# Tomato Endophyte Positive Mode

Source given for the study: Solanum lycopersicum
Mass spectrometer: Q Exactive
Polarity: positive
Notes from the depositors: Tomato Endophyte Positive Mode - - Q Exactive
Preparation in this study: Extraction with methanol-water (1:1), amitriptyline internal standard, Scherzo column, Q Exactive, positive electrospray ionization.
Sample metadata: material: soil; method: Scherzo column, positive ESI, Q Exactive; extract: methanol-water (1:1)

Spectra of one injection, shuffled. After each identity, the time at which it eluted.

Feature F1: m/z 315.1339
(315.1307; 0.11) (precursor)
(298.1070; 0.09) (C17H16NO4+ loss of NH3)
(297.2166; 0.15)
(297.1231; 0.28) (C17H17N2O3+ loss of H2O)
(279.2067; 0.77)
(272.1857; 0.36)
(269.1284; 0.03)
(254.1752; 0.21)
(252.1022; 1.00) (C16H14NO2+ loss of CH5NO2)
(251.1194; 0.02)
(235.0757; 0.30) (C16H11O2+ loss of CH8N2O2)
(224.1649; 0.12)
(222.1493; 0.31)
(217.0652; 0.06) (C16H9O+ loss of CH10N2O3)
(207.0808; 0.60) (C15H11O+)
(206.1545; 0.04)
(204.1386; 0.13)
(189.0705; 0.02)
(186.1490; 0.03)
(179.0857; 0.21) (C14H11+)
(178.0779; 0.02)
(130.0865; 0.18) (C6H12NO2+)
(112.0758; 0.15) (C6H10NO+)
(102.0915; 0.02)
(86.0602; 0.03)
(84.0809; 0.05) (C5H10N+)
(70.0655; 0.05) (C4H8N+)
Feature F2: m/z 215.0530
(215.0531; 0.90) (precursor)
(197.0430; 0.32) (C7H10NaO5+ loss of H2O)
(190.9635; 0.03)
(187.0784; 0.03)
(183.0265; 0.03)
(172.9531; 0.09)
(170.0807; 0.04)
(169.1336; 0.03)
(169.0477; 1.00) (C6H10NaO4+ loss of CH2O2)
(151.0395; 0.02)
(141.0658; 0.03)
(126.0557; 0.02)
(116.0707; 0.08)
(98.0967; 0.03)
(98.0602; 0.13)
(95.0490; 0.02)
(86.0601; 0.09)
(85.0287; 0.02)
(84.0809; 0.03)
(84.0447; 0.10)
(70.0655; 0.04)
Feature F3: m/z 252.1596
(252.1597; 1.00) (precursor)
(235.0764; 0.02)
(234.1492; 0.21) (C14H20NO2+ loss of H2O)
(234.1131; 0.05)
(217.1228; 0.14) (C14H17O2+ loss of H2O + NH3)
(208.1339; 0.02) (C12H18NO2+ loss of C2H4O)
(207.0809; 0.07)
(206.1180; 0.04) (C12H16NO2+ loss of C2H6O)
(190.0866; 0.02) (C11H12NO2+ loss of C3H10O)
(180.1022; 0.43) (C10H14NO2+ loss of C4H8O)
(179.0856; 0.03)
(175.0756; 0.10) (C11H11O2+ loss of C3H11NO)
(164.0708; 0.44) (C9H10NO2+ loss of C5H12O)
(163.0756; 0.35) (C10H11O2+ loss of C4H11NO)
(161.0599; 0.17)
(149.0599; 0.10) (C9H9O2+)
(146.0603; 0.04)
(145.0651; 0.29)
(137.0600; 0.08) (C8H9O2+)
(136.0618; 0.03)
(131.0492; 0.03) (C9H7O+)
(123.0443; 0.02) (C7H7O2+)
(117.0700; 0.11) (C9H9+)
(117.0550; 0.03) (C5H9O3+)
(104.1072; 0.12) (C5H14NO+)
(86.0966; 0.03) (C5H12N+)
(84.0811; 0.02) (C5H10N+)
(72.0811; 0.03) (C4H10N+)
Feature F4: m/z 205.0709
(205.0705; 0.19) (precursor)
(184.9566; 0.11)
(173.0455; 0.04)
(165.0074; 0.11)
(159.0777; 0.04)
(159.0292; 0.16) (C6H7O5+ loss of C2H6O)
(146.9967; 0.04)
(145.0497; 0.04) (C6H9O4+ loss of C2H4O2)
(145.0134; 0.14) (C5H5O5+ loss of C3H8O)
(143.0343; 0.09) (C6H7O4+ loss of C2H6O2)
(131.0341; 0.67) (C5H7O4+ loss of C3H6O2)
(129.0185; 0.37) (C5H5O4+ loss of C3H8O2)
(119.0340; 0.13) (C4H7O4+ loss of C4H6O2)
(117.0549; 0.38) (C5H9O3+ loss of C3H4O3)
(117.0183; 0.30) (C4H5O4+ loss of C4H8O2)
(115.0393; 0.10) (C5H7O3+ loss of C3H6O3)
(111.0080; 0.10) (C5H3O3+ loss of C3H10O3)
(103.0392; 0.70) (C4H7O3+)
(103.0028; 0.07) (C3H3O4+)
(101.0238; 0.14) (C4H5O3+)
(99.0081; 0.28) (C4H3O3+)
(89.0235; 0.28) (C3H5O3+)
(87.0444; 0.08) (C4H7O2+)
(87.0079; 0.13) (C3H3O3+)
(85.0288; 0.14) (C4H5O2+)
(75.0444; 0.41) (C3H7O2+)
(73.0288; 0.12) (C3H5O2+)
(71.0132; 1.00) (C3H3O2+)
Feature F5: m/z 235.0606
(235.0599; 0.19) (precursor)
(217.0499; 0.08) (C12H9O4+ loss of H2O)
(207.0650; 0.02)
(199.0396; 0.04)
(189.0549; 1.00) (C11H9O3+ loss of CH2O2)
(177.0551; 0.03)
(175.0391; 0.09) (C10H7O3+ loss of C2H4O2)
(171.0443; 0.13) (C11H7O2+ loss of CH2O2 + H2O)
(165.0546; 0.02)
(161.0600; 0.71) (C10H9O2+ loss of C2H2O3)
(147.0443; 0.20) (C9H7O2+ loss of C3H4O3)
(145.0649; 0.02)
(143.0494; 0.38) (C10H7O+ loss of C2H4O4)
(133.0651; 0.03)
(115.0544; 0.17) (C9H7+)
(86.0966; 0.02)
(84.0811; 0.02)
(70.0655; 0.03)
Feature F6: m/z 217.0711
(217.0725; 0.31) (precursor)
(215.1672; 0.05)
(199.0543; 0.08)
(193.9490; 0.05)
(186.0403; 0.04)
(175.0605; 0.08) (C7H11O5+ loss of C2H2O)
(161.0608; 0.04)
(161.0450; 0.08) (C6H9O5+ loss of C3H4O)
(157.0639; 0.04)
(157.0501; 0.19) (C7H9O4+ loss of C2H4O2)
(145.0503; 0.10) (C6H9O4+ loss of C3H4O2)
(143.0343; 0.48) (C6H7O4+ loss of C3H6O2)
(133.0642; 0.05)
(119.0851; 0.04)
(115.0395; 0.07) (C5H7O3+)
(113.0236; 1.00) (C5H5O3+)
(111.0443; 0.06) (C6H7O2+)
(97.0287; 0.05) (C5H5O2+)
(95.0496; 0.04) (C6H7O+)
(87.0444; 0.08) (C4H7O2+)
(85.0286; 0.06) (C4H5O2+)
(83.0494; 0.04)
(72.0813; 0.05)
Feature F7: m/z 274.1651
(274.1646; 0.61) (precursor)
(256.1744; 0.06)
(256.1535; 0.08)
(238.1444; 0.08) (C13H20NO3+ loss of 2 H2O)
(220.1539; 0.06) (C10H22NO4+ loss of C3H2O)
(219.0239; 0.05)
(214.1446; 0.18) (C11H20NO3+ loss of C2H4O2)
(196.1333; 0.21) (C11H18NO2+ loss of C2H6O3)
(178.1233; 0.05) (C11H16NO+ loss of C2H8O4)
(156.1390; 0.07) (C9H18NO+)
(146.1181; 0.10) (C7H16NO2+)
(143.1179; 0.05)
(124.0759; 0.15) (C7H10NO+)
(123.1169; 0.15) (C9H15+)
(112.0761; 0.05) (C6H10NO+)
(100.0757; 0.14) (C5H10NO+)
(99.0555; 0.05)
(98.9755; 0.05)
(98.0967; 0.05) (C6H12N+)
(95.0857; 0.05) (C7H11+)
(86.0967; 0.16) (C5H12N+)
(85.0287; 0.06) (C4H5O2+)
(84.0812; 0.12) (C5H10N+)
(84.0445; 0.11) (C4H6NO+)
(81.0702; 0.13) (C6H9+)
(74.0604; 1.00) (C3H8NO+)
(72.0812; 0.11) (C4H10N+)
(70.0656; 0.09) (C4H8N+)
Feature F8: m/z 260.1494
(260.1497; 0.19) (precursor)
(242.1389; 0.50) (C12H20NO4+ loss of H2O)
(242.0939; 0.09)
(224.1286; 0.38) (C12H18NO3+ loss of 2 H2O)
(214.1439; 0.17) (C11H20NO3+ loss of CH2O2)
(196.1335; 0.78) (C11H18NO2+ loss of CH2O2 + H2O)
(178.1229; 0.25) (C11H16NO+ loss of CH6O4)
(168.1386; 0.08) (C10H18NO+ loss of C2H4O4)
(144.0658; 0.12) (C6H10NO3+)
(135.0806; 0.09) (C9H11O+)
(132.0657; 0.70) (C5H10NO3+)
(130.0649; 0.09) (C9H8N+)
(130.0501; 0.41) (C5H8NO3+)
(116.0708; 0.09) (C5H10NO2+)
(111.0806; 0.21) (C7H11O+)
(109.0650; 0.08) (C7H9O+)
(107.0856; 0.10) (C8H11+)
(102.0551; 0.33) (C4H8NO2+)
(98.0602; 0.21) (C5H8NO+)
(93.0700; 0.10) (C7H9+)
(90.0551; 0.33) (C3H8NO2+)
(86.0602; 1.00) (C4H8NO+)
(84.0446; 0.33) (C4H6NO+)
(83.0857; 0.08) (C6H11+)
(81.0701; 0.14) (C6H9+)
(79.0545; 0.10) (C6H7+)
(74.0604; 0.88) (C3H8NO+)
(70.0655; 0.17) (C4H8N+)
Feature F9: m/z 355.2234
(355.2244; 0.49) (precursor)
(337.2125; 1.00) (C18H29N2O4+ loss of H2O)
(337.1445; 0.04)
(320.1853; 0.15) (C18H26NO4+ loss of H2O + NH3)
(294.1708; 0.07) (C16H24NO4+ loss of C2H7NO)
(276.1586; 0.05) (C16H22NO3+ loss of C2H9NO2)
(193.0485; 0.08)
(192.0394; 0.13)
(182.0815; 0.32) (C9H12NO3+)
(180.0783; 0.10) (C10H12O3+•)
(164.0709; 0.49) (C9H10NO2+)
(163.0392; 0.48) (C9H7O3+)
(151.0757; 0.03)
(145.0283; 0.06) (C9H5O2+)
(138.1152; 0.19)
(136.0759; 0.17) (C8H10NO+)
(135.0441; 0.07) (C8H7O2+)
(127.1233; 0.05) (C7H15N2+)
(126.0554; 0.05) (C6H8NO2+)
(125.1080; 0.08) (C7H13N2+)
(114.0915; 0.04) (C6H12NO+)
(112.0759; 0.07) (C6H10NO+)
(110.0604; 0.08) (C6H8NO+)
(107.0492; 0.03)
(98.0966; 0.03)
(86.0965; 0.04)
(84.0810; 0.57) (C5H10N+)
(70.0655; 0.18) (C4H8N+)
Feature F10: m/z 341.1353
(341.1353; 0.19) (precursor)
(323.1240; 0.43) (C15H19N2O6+ loss of H2O)
(305.1135; 0.03)
(207.0769; 1.00) (C10H11N2O3+)
(191.0821; 0.06) (C10H11N2O2+)
(189.0661; 0.11) (C10H9N2O2+)
(163.0868; 0.04)
(161.0712; 0.03)
(133.0761; 0.03)
(117.0548; 0.02)
(99.0442; 0.07) (C5H7O2+)
(84.0810; 0.04) (C5H10N+)
(81.0338; 0.14) (C5H5O+)
(71.0495; 0.05) (C4H7O+)
Feature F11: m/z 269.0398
(269.0401; 1.00) (precursor)
(251.0298; 0.02)
(195.0034; 0.21) (C3H9NaO6P+ loss of C3H6O2)
(190.9615; 0.01)
(188.9254; 0.02)
(176.9927; 0.69) (C3H7NaO5P+ loss of C3H8O3)
(152.0705; 0.02)
(137.0668; 0.13)
(136.0618; 0.23)
(115.0368; 0.10) (C3H8NaO3+)
(109.0287; 0.01)
Feature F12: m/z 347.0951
(347.0956; 1.00) (precursor)
(303.1049; 0.56) (C11H20NaO8+ loss of CO2)
(285.0947; 0.03) (C11H18NaO7+ loss of CH2O3)
(261.0947; 0.10) (C9H18NaO7+ loss of C3H2O3)
(227.0534; 0.02)
(215.0665; 0.03)
(169.0615; 0.03)
(113.0347; 0.06)
(99.0420; 0.01)
(86.0968; 0.02)
(84.0809; 0.02)
(72.0812; 0.01)
(70.0656; 0.02)
Feature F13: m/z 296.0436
(296.0442; 0.26) (precursor)
(260.0227; 1.00) (C9H10NO6S+ loss of 2 H2O)
(250.0925; 0.12)
(250.0388; 0.10) (C8H12NO6S+ loss of CH2O2)
(242.0121; 0.22) (C9H8NO5S+ loss of 3 H2O)
(232.0282; 0.10) (C8H10NO5S+ loss of CH2O2 + H2O)
(214.0174; 0.49) (C8H8NO4S+ loss of CH6O4)
(206.9963; 0.78) (C6H7O6S+ loss of C3H7NO2)
(200.0014; 0.09) (C7H6NO4S+ loss of C2H8O4)
(196.0066; 0.14) (C8H6NO3S+)
(188.9854; 0.16) (C6H5O5S+)
(186.0224; 0.29) (C7H8NO3S+)
(170.0274; 0.21) (C7H8NO2S+)
(168.0119; 0.18) (C7H6NO2S+)
(160.9909; 0.12) (C5H5O4S+)
(157.0134; 0.09) (C6H5O5+)
(152.0168; 0.15) (C7H6NOS+)
(148.0607; 0.11) (C5H10NO4+)
(142.9801; 0.62) (C5H3O3S+)
(140.0167; 0.25) (C6H6NOS+)
(139.0028; 0.08)
(132.0118; 0.17) (C4H6NO2S+)
(124.0220; 0.09) (C6H6NS+)
(122.0271; 0.09) (C3H8NO2S+)
(114.9851; 0.38) (C4H3O2S+)
(114.0010; 0.16) (C4H4NOS+)
(102.0554; 0.09) (C4H8NO2+)
(88.0396; 0.08) (C3H6NO2+)
Feature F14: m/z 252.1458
(252.1448; 0.58) (precursor)
(234.1350; 0.22) (C11H16N5O+ loss of H2O)
(202.1073; 0.03)
(145.0498; 0.02)
(136.0620; 1.00) (C5H6N5+)
(123.1169; 0.14)
(120.0576; 0.21) (C8H8O+•)
(104.1071; 0.04)
(102.0915; 0.20) (C5H12NO+)
(84.0810; 0.04)
(81.0701; 0.10) (C6H9+)
(80.0264; 0.04)
Feature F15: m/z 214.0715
(214.0713; 0.37) (precursor)
(203.9391; 0.14)
(201.9233; 0.06)
(196.1338; 0.10)
(196.0611; 0.06) (C9H10NO4+ loss of H2O)
(190.9855; 0.06)
(190.9532; 0.12)
(186.0767; 0.07) (C8H12NO4+ loss of CO)
(182.0926; 0.07)
(172.9432; 0.08)
(172.0609; 0.29) (C7H10NO4+ loss of C2H2O)
(168.0660; 0.86) (C8H10NO3+ loss of CH2O2)
(158.0455; 0.05) (C6H8NO4+ loss of C3H4O)
(150.0554; 0.05) (C8H8NO2+ loss of CH2O2 + H2O)
(142.0502; 0.73) (C6H8NO3+ loss of C3H4O2)
(140.0708; 1.00) (C7H10NO2+ loss of C2H2O3)
(130.0502; 0.08) (C5H8NO3+ loss of C4H4O2)
(126.0552; 0.67) (C6H8NO2+ loss of C3H4O3)
(116.0709; 0.20) (C5H10NO2+ loss of C4H2O3)
(114.0552; 0.69) (C5H8NO2+)
(112.0759; 0.27) (C6H10NO+)
(100.0760; 0.08) (C5H10NO+)
(98.0603; 0.38) (C5H8NO+)
(96.0447; 0.07) (C5H6NO+)
(86.0603; 0.31) (C4H8NO+)
(85.0286; 0.05) (C4H5O2+)
(84.0447; 0.46) (C4H6NO+)
(70.0656; 0.11) (C4H8N+)
Feature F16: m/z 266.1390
(266.1389; 0.54) (precursor)
(248.1286; 0.10) (C14H18NO3+ loss of H2O)
(230.1186; 0.02)
(220.1336; 0.05) (C13H18NO2+ loss of CH2O2)
(192.0659; 0.13) (C10H10NO3+ loss of C4H10O)
(176.0710; 0.03)
(169.0736; 0.05)
(168.0659; 1.00) (C8H10NO3+ loss of C6H10O)
(151.0631; 0.18) (C8H9NO2+•)
(150.0553; 0.20) (C8H8NO2+)
(148.0758; 0.02)
(138.0552; 0.19) (C7H8NO2+)
(123.0681; 0.09)
(122.0603; 0.05) (C7H8NO+)
(109.0288; 0.03)
(94.0653; 0.03)
(72.0812; 0.04) (C4H10N+)
Feature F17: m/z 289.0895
(289.0901; 1.00) (precursor)
(226.9556; 0.01)
(217.0546; 0.05)
(216.0511; 0.01)
(208.9447; 0.01)
(203.0530; 0.39) (C6H12NaO6+ loss of C4H6O2)
(185.0427; 0.11) (C6H10NaO5+)
(173.0645; 0.02)
(127.0368; 0.18) (C4H8NaO3+)
(97.0286; 0.01)
(85.0286; 0.01)
(81.0315; 0.02) (C3H6NaO+)
Feature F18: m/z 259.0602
(259.0603; 1.00) (precursor)
(244.0368; 0.09) (C13H8O5+•)
(231.0622; 0.04)
(231.0291; 0.66) (C12H7O5+ loss of C2H4)
(229.0503; 0.04) (C13H9O4+ loss of CH2O)
(220.0365; 0.02)
(217.0499; 0.02)
(216.0421; 0.27) (C12H8O4+•)
(215.0701; 0.02)
(213.0548; 0.08) (C13H9O3+ loss of CH2O2)
(201.0539; 0.06)
(198.0313; 0.11)
(189.0547; 0.02)
(188.0469; 0.03)
(187.0756; 0.70) (C12H11O2+ loss of C2O3)
(187.0396; 0.16) (C11H7O3+ loss of C3H4O2)
(185.0599; 0.03) (C12H9O2+ loss of C2H2O3)
(174.0315; 0.05)
(172.0521; 0.14) (C11H8O2+•)
(170.0363; 0.04)
(161.0600; 0.03)
(160.0520; 0.03)
(144.0572; 0.07)
(143.0491; 0.02)
(142.0415; 0.02)
(118.0414; 0.02)
(115.0545; 0.02)
(70.0655; 0.02)

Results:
F1 (315.1339): The ion is C17H19N2O4+. Retention 451 s.
F2 (215.0530): C7H12NaO6+; most likely C7H12O6 as [M+Na]+. No structure assigned. Confidence 0.97. Retention 307 s.
F3 (252.1596): The ion is C14H22NO3+. Retention 453 s.
F4 (205.0709): The ion is C8H13O6+. Retention 208 s.
F5 (235.0606): The ion is C12H11O5+. Retention 446 s.
F6 (217.0711): The ion is C9H13O6+. Retention 415 s.
F7 (274.1651): C13H24NO5+; most likely C13H23NO5 as [M+H]+. No structure assigned. Confidence 0.91. Retention 470 s.
Candidates for C13H23NO5 [M+H]+, with the chance of each: CC1(C)CC(OC(=O)CCC(=O)O)CC(C)(C)N1O (7%); CC(C(=O)O)C(=O)OC1CC(C)(C)N(O)C(C)(C)C1 (4%); CC1(C)CC(O)CC(C)(C)N1C(CC(=O)O)C(=O)O (4%); other (85%)
F8 (260.1494): C12H22NO5+; most likely C12H21NO5 as [M+H]+. No structure assigned. Class: Carboxylic acids and derivatives. Confidence 0.96. Retention 472 s.
F9 (355.2234): Tentative composition C18H31N2O5+. Confidence 0.60. Retention 447 s.
F10 (341.1353): C15H21N2O7+; most likely C15H20N2O7 as [M+H]+. No structure assigned. Confidence 0.97. Retention 459 s.
F11 (269.0398): C6H15NaO8P+; most likely C6H15O8P as [M+Na]+. No structure assigned. Confidence 0.96. Retention 297 s.
Candidates for C6H15O8P [M+Na]+, with the chance of each: glycero-3-phospho-(1'-glycerol), O=P(O)(OCC(O)CO)OCC(O)CO (51%); bis(1,3-dihydroxypropan-2-yl) hydrogen phosphate, O=P(O)(OC(CO)CO)OC(CO)CO (7%); O=P(O)(OCC(O)CO)OC(CO)CO (4%); other (38%)
F12 (347.0951): C12H20NaO10+; most likely C12H20O10 as [M+Na]+. No structure assigned. Retention 444 s.
F13 (296.0436): C9H14NO8S+; most likely C9H13NO8S as [M+H]+. No structure assigned. Confidence 0.83. Retention 308 s.
Candidates for C9H13NO8S [M+H]+, with the chance of each: NC(CSC(C(=O)O)C(CC(=O)O)C(=O)O)C(=O)O (in silico) (21%); other (79%)
F14 (252.1458): C11H18N5O2+; most likely C11H17N5O2 as [M+H]+. No structure assigned. Class: Imidazopyrimidines. Retention 462 s.
F15 (214.0715): The ion is C9H12NO5+. Class: Carboxylic acids and derivatives. Retention 236 s.
F16 (266.1390): The ion is C14H20NO4+. Class: Pyridines and derivatives. Confidence 1.00. Retention 464 s.
F17 (289.0895): C10H18NaO8+; most likely C10H18O8 as [M+Na]+. No structure assigned. Class: Organooxygen compounds. Retention 232 s.
Candidates for C10H18O8 [M+Na]+, with the chance of each: CC(C)(OC1OC(CO)C(O)C(O)C1O)C(=O)O (46%); CC(C)(O)C(=O)OC1OC(CO)C(O)C(O)C1O (in silico) (4%); other (50%)
F18 (259.0602): The ion is C14H11O5+. Retention 450 s.
